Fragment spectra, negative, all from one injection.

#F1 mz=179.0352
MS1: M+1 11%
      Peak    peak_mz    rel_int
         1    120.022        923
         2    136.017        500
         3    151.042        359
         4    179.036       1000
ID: C9H7O4-; most likely C9H8O4 as [M-H]-. No structure assigned. Observed at 4.7 min.
Peak assignments: 179.036 C9H7O4- (precursor) | 136.017 C7H4O3-• | 120.022 C7H4O2-•
Chance of each structure for C9H8O4 [M-H]-: 4-Hydroxyphenylpyruvate, O=C(O)C(=O)Cc1ccc(O)cc1, p=0.22 | 3-hydroxy-5-methoxy-3H-2-benzofuran-1-one, COc1ccc2c(c1)C(O)OC2=O, p=0.06 | something else, p=0.72

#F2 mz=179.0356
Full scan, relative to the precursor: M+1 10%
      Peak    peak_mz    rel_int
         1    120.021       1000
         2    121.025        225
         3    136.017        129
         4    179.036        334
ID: C9H7O4-; most likely C9H8O4 as [M-H]-. No structure assigned. Observed at 4.7 min.
Peak assignments: 179.036 C9H7O4- (precursor) | 136.017 C7H4O3-• | 120.021 C7H4O2-•
Chance of each structure for C9H8O4 [M-H]-: 4-Hydroxyphenylpyruvate, O=C(O)C(=O)Cc1ccc(O)cc1, p=0.15 | 3-hydroxy-6-methoxy-3H-2-benzofuran-1-one, COc1ccc2c(c1)C(=O)OC2O, p=0.08 | something else, p=0.77

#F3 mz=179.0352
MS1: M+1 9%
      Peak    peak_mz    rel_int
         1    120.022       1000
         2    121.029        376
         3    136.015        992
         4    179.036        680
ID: C9H7O4-; most likely C9H8O4 as [M-H]-. No structure assigned. Observed at 4.7 min.
Peak assignments: 179.036 C9H7O4- (precursor) | 121.029 C7H5O2- (C2H2O2 lost) | 120.022 C7H4O2-•
Chance of each structure for C9H8O4 [M-H]-: 4-Hydroxyphenylpyruvate, O=C(O)C(=O)Cc1ccc(O)cc1, p=0.15 | 3-hydroxy-6-methoxy-3H-2-benzofuran-1-one, COc1ccc2c(c1)C(=O)OC2O, p=0.08 | something else, p=0.77

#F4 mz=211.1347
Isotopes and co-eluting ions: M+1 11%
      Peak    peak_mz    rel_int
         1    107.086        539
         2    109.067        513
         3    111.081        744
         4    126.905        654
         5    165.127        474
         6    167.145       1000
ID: Ion formula C12H19O3-; adduct and structure open. Observed at 6.8 min.
Peak assignments: 167.145 C11H19O- (CO2 lost) | 111.081 C7H11O- | 109.067 C7H9O-

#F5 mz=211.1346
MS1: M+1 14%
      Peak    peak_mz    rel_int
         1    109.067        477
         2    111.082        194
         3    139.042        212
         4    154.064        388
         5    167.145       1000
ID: Ion formula C12H19O3-; adduct and structure open. Observed at 6.8 min.
Peak assignments: 167.145 C11H19O- (CO2 lost) | 154.064 C8H10O3-• | 111.082 C7H11O- | 109.067 C7H9O-

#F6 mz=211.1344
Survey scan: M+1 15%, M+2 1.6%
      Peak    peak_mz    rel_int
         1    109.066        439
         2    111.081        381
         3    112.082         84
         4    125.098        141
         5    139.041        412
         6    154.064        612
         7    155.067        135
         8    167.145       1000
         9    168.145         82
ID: Ion formula C12H19O3-; adduct and structure open. Observed at 6.8 min.
Peak assignments: 167.145 C11H19O- (CO2 lost) | 154.064 C8H10O3-• | 139.041 C7H7O3- (C5H12 lost) | 125.098 C8H13O- (C4H6O2 lost) | 111.081 C7H11O- | 109.066 C7H9O-

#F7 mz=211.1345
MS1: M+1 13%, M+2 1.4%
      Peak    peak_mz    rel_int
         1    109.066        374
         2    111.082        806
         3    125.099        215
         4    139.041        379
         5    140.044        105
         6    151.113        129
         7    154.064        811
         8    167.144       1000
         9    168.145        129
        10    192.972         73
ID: Ion formula C12H19O3-; adduct and structure open. Observed at 6.8 min.
Peak assignments: 167.144 C11H19O- (CO2 lost) | 154.064 C8H10O3-• | 151.113 C10H15O- (C2H4O2 lost) | 139.041 C7H7O3- (C5H12 lost) | 111.082 C7H11O- | 109.066 C7H9O-

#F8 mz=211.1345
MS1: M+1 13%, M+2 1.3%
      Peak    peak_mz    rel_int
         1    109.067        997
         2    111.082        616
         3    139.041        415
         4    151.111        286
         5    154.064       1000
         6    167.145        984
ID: Ion formula C12H19O3-; adduct and structure open. Observed at 6.8 min.
Peak assignments: 167.145 C11H19O- (CO2 lost) | 154.064 C8H10O3-• | 139.041 C7H7O3- (C5H12 lost) | 111.082 C7H11O- | 109.067 C7H9O-

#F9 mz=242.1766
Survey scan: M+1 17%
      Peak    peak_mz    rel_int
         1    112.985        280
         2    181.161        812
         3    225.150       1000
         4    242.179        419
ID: C13H24NO3-; most likely C13H25NO3 as [M-H]-. No structure assigned. Observed at 9.7 min.
Peak assignments: 242.179 C13H24NO3- (precursor) | 225.150 C13H21O3- (NH3 lost) | 181.161 C12H21O- (CH3NO2 lost)
Chance of each structure for C13H25NO3 [M-H]-: 13-amino-13-oxotridecanoic acid, NC(=O)CCCCCCCCCCCC(=O)O (in silico), p=0.18 | something else, p=0.82

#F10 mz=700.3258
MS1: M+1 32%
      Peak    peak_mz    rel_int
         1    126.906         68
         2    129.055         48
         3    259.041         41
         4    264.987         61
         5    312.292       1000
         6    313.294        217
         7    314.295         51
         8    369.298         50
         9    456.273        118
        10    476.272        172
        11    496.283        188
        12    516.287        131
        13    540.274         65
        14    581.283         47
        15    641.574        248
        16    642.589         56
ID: C35H45F3N7O3S- fits the precursor and fragments; [M-H]- of C35H46F3N7O3S. Structure not assigned. Observed at 9.8 min.
Peak assignments: 312.292 C19H38NO2- | 129.055 C6H9O3-

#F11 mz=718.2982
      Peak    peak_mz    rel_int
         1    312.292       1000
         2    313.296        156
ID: Best formula C37H43F2N7O4S as [M-H]-; not identified further. Observed at 10.9 min.

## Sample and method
Species: Asparagopsis taxiformis
MS platform: Bruker timsTOF
Sampling year: 2023
Material: gametophyte thalli
Time: Winter
This injection: site: Bat galim; month: 2; chromatography: Reversed phase; Phenomenex Kinetex C18 (50 x 2.1mm,1.7um)
Title: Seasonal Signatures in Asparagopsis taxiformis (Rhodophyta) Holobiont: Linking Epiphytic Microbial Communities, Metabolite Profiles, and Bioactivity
